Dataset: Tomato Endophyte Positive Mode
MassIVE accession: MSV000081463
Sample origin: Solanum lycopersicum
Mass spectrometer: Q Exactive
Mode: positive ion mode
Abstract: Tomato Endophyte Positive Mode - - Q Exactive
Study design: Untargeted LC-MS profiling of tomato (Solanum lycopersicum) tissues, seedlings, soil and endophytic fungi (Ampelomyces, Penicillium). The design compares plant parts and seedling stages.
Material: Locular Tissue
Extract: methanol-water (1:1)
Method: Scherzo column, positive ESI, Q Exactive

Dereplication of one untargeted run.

{"spectrum": 1, "retention_time_s": 33, "charge": "1+", "precursor": 222.1125, "mz": [222.1129, 119.0493, 198.9690, 178.1229, 91.0543, 135.0442, 216.9798, 163.0392, 118.0414, 107.0493, 204.1020, 148.1121, 70.9582, 162.9686], "intensity": [100, 68, 59, 52, 44, 39, 37, 18, 13, 7, 3, 3, 3, 3], "label": ["C12H16NO3+ (precursor)", "C8H7O+ (loss of C4H9NO2)", "", "C11H16NO+ (loss of CO2)", "C7H7+ (loss of C5H9NO3)", "C8H7O2+ (loss of C4H9NO)", "", "C9H7O3+ (loss of C3H9N)", "C8H6O+•", "C7H7O+ (loss of C5H9NO2)", "C12H14NO2+ (loss of H2O)", "C10H14N+ (loss of C2H2O3)", "", ""]}
Call: The ion is C12H16NO3+. Confidence 0.97.

{"spectrum": 2, "retention_time_s": 37, "charge": "1+", "precursor": 204.0868, "mz": [114.0552, 204.0871, 126.0552, 84.0446, 97.0286, 96.0445, 85.0286, 138.0551, 168.0659, 110.0602, 186.0765, 156.0658, 127.0390, 176.0705], "intensity": [100, 94, 88, 80, 68, 61, 39, 27, 26, 24, 17, 14, 13, 12], "label": ["C5H8NO2+ (loss of C3H6O3)", "C8H14NO5+ (precursor)", "C6H8NO2+ (loss of C2H6O3)", "C4H6NO+ (loss of C4H8O4)", "C5H5O2+ (loss of C3H9NO3)", "C5H6NO+ (loss of C3H8O4)", "C4H5O2+ (loss of C4H9NO3)", "C7H8NO2+ (loss of CH6O3)", "C8H10NO3+ (loss of 2 H2O)", "C6H8NO+ (loss of C2H6O4)", "C8H12NO4+ (loss of H2O)", "C7H10NO3+ (loss of CH4O2)", "C6H7O3+ (loss of C2H7NO2)", ""]}
Call: The ion is C8H14NO5+. Likely class: Organooxygen compounds. Confidence 1.00.
Possible structures (probability): CC1=NC2C(O1)OC(CO)C(O)C2O as [M+H]+: 0.20; N-acetylglucosamine, CC(=O)NC1C(O)OC(CO)C(O)C1O as [M+H-H2O]+: 0.05; something else: 0.75

{"spectrum": 3, "retention_time_s": 38, "charge": "1+", "precursor": 186.0761, "mz": [114.0552, 85.0286, 186.0762, 126.0551, 84.0446, 140.0707, 112.0758, 98.0602, 168.1023, 144.0658, 122.0604, 127.0391, 87.0443, 140.1073], "intensity": [100, 70, 68, 44, 38, 38, 21, 14, 13, 12, 10, 10, 10, 9], "label": ["C5H8NO2+ (loss of C3H4O2)", "C4H5O2+ (loss of C4H7NO2)", "C8H12NO4+ (precursor)", "C6H8NO2+ (loss of C2H4O2)", "C4H6NO+ (loss of C4H6O3)", "C7H10NO2+ (loss of CH2O2)", "C6H10NO+ (loss of C2H2O3)", "C5H8NO+ (loss of C3H4O3)", "", "C6H10NO3+ (loss of C2H2O)", "C7H8NO+ (loss of CH2O2 + H2O)", "C6H7O3+ (loss of C2H5NO)", "C4H7O2+ (loss of C4H5NO2)", ""]}
Call: The ion is C8H12NO4+. Confidence 1.00.

{"spectrum": 4, "retention_time_s": 39, "charge": "1+", "precursor": 192.0656, "mz": [192.0656, 148.0758, 146.0601, 147.0680, 118.0653, 120.0810, 130.0651, 164.0701, 133.0527, 146.0964, 133.0642, 136.0757, 174.0916, 174.0551], "intensity": [100, 32, 20, 19, 9, 6, 5, 5, 4, 4, 3, 3, 3, 3], "label": ["C10H10NO3+ (precursor)", "C9H10NO+ (loss of CO2)", "C9H8NO+ (loss of CH2O2)", "C9H9NO+•", "C8H8N+ (loss of C2H2O3)", "C8H10N+ (loss of C2O3)", "C9H8N+ (loss of CH2O3)", "C9H10NO2+ (loss of CO)", "C8H7NO+•", "", "C9H9O+ (loss of CHNO2)", "C8H10NO+ (loss of C2O2)", "", "C10H8NO2+ (loss of H2O)"]}
Call: Ion C10H10NO3+, likely [M+H]+ of C10H9NO3; structure open. Confidence 0.92.

{"spectrum": 5, "retention_time_s": 39, "charge": "1+", "precursor": 136.0758, "mz": [136.0759, 108.0809, 118.0653, 80.0497, 90.9478, 125.9612, 72.9375, 108.9585, 91.0544, 94.9436, 76.9333, 107.9505, 93.0573, 108.0445], "intensity": [100, 11, 9, 7, 7, 6, 5, 4, 4, 3, 3, 2, 2, 2], "label": ["C8H10NO+ (precursor)", "C7H10N+ (loss of CO)", "C8H8N+ (loss of H2O)", "C5H6N+ (loss of C3H4O)", "", "", "", "", "C7H7+ (loss of CH3NO)", "", "", "", "C6H7N+•", "C6H6NO+ (loss of C2H4)"]}
Call: The ion is C8H10NO+. Confidence 0.99.
